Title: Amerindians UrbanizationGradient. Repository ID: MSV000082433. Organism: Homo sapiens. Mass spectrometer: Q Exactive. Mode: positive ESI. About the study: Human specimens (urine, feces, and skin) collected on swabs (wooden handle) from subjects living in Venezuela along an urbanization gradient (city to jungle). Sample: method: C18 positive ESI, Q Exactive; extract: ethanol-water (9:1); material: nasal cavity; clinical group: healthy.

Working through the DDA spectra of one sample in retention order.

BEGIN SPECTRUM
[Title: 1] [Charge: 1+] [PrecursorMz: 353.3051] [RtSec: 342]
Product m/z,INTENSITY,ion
335.2947,999,C22H39O2+ loss of H2O
317.2839,209,C22H37O+ loss of 2 H2O
135.1169,238,C10H15+
121.1013,327,
109.1013,293,C8H13+
95.0856,450,C7H11+
83.0858,194,C6H11+
81.0701,397,C6H9+
71.0859,244,C5H11+
57.0704,323,C4H9+
END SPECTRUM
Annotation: Level 3: related to the [M+H-H2O]+ ion of 8-hydroxy-8-(3-octyloxiran-2-yl)octanoic acid, CCCCCCCCC1OC1C(O)CCCCCCC(=O)O, with +C4H8 (+56.0626 Da). Ion formula C22H41O3+. Suggests C4H8 more (longer chain). The scaffold is a hypothesis.

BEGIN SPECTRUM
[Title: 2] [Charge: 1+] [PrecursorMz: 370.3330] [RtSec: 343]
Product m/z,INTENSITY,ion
353.3060,320,C22H41O3+ loss of NH3
335.2946,999,C22H39O2+ loss of H2O + NH3
317.2839,182,C22H37O+ loss of 2 H2O + NH3
135.1169,159,C10H15+
121.1013,208,
109.1013,177,C8H13+
95.0857,300,C7H11+
81.0701,242,C6H9+
71.0859,163,C5H11+
57.0704,197,C4H9+
END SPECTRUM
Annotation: Ion C22H44NO3+, likely [M+NH4]+ of C22H40O3; structure open.

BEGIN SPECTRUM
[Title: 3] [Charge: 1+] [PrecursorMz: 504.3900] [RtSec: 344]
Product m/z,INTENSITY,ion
469.3530,833,C27H49O6+ loss of H2O + NH3
313.2734,780,C19H37O3+
231.1229,583,C11H19O5+
213.1124,999,C11H17O4+
175.0967,523,C8H15O4+
157.0862,221,C8H13O3+
111.0806,346,C7H11O+
95.0857,210,C7H11+
83.0858,574,C6H11+
57.0704,257,C4H9+
END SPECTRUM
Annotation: Ion C27H54NO7+, likely [M+NH4]+ of C27H50O7; structure open. Likely class: Glycerolipids.

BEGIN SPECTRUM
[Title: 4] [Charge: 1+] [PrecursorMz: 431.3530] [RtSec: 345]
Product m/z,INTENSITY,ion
413.3420,480,C28H45O2+ loss of H2O
333.2787,999,C22H37O2+ loss of C6H10O
133.1012,193,
109.1012,174,C8H13+
95.0856,287,C7H11+
85.1013,166,C6H13+
81.0701,283,C6H9+
71.0859,225,C5H11+
69.0703,175,C5H9+
57.0704,192,C4H9+
END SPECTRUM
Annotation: Tentative composition C28H47O3+.

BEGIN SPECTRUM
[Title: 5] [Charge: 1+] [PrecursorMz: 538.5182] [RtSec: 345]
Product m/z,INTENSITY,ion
520.5091,39,
282.2788,116,C18H36NO+
265.2724,46,
264.2686,999,C18H34N+
252.2686,99,C17H34N+
171.1381,173,C10H19O2+
143.1068,175,C8H15O2+
82.0653,42,C5H8N+
END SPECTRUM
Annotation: [M+H]+ of Cer 18:1;O2/16:0, C34H67NO3 (rule-based lipid annotation).

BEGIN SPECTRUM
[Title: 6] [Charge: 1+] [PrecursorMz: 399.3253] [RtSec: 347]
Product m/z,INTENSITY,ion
399.3274,374,precursor
381.3171,262,C27H41O+ loss of H2O
341.2845,999,C24H37O+ loss of C3H6O
125.0599,249,C7H9O2+
109.1014,250,C8H13+
97.0649,323,C6H9O+
95.0856,330,C7H11+
81.0701,267,C6H9+
69.0703,262,C5H9+
57.0704,219,C4H9+
END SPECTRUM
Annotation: Composition C27H43O2+; not identified further.

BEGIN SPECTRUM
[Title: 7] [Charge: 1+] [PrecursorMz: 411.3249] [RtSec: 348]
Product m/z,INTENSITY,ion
411.3249,999,precursor
203.1797,387,C15H23+
201.1639,606,C15H21+
135.1169,419,C10H15+
133.1013,615,
121.1013,882,
119.0857,485,C9H11+
109.1013,603,C8H13+
107.0856,541,C8H11+
95.0856,645,C7H11+
END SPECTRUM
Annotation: Composition C28H43O2+; not identified further.

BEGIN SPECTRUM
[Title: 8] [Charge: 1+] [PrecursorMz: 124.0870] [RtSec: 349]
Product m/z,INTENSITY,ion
124.0871,999,precursor
107.0605,38,C6H7N2+ loss of NH3
97.0763,25,C5H9N2+ loss of HCN
96.0683,49,
95.0605,31,C5H7N2+ loss of CH3N
83.0606,356,C4H7N2+ loss of C2H3N
82.0528,239,
81.0450,222,C4H5N2+ loss of C2H5N
56.0501,93,C3H6N+ loss of C3H4N2
54.0345,34,C3H4N+ loss of C3H6N2
END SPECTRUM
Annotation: Composition C6H10N3+; not identified further.
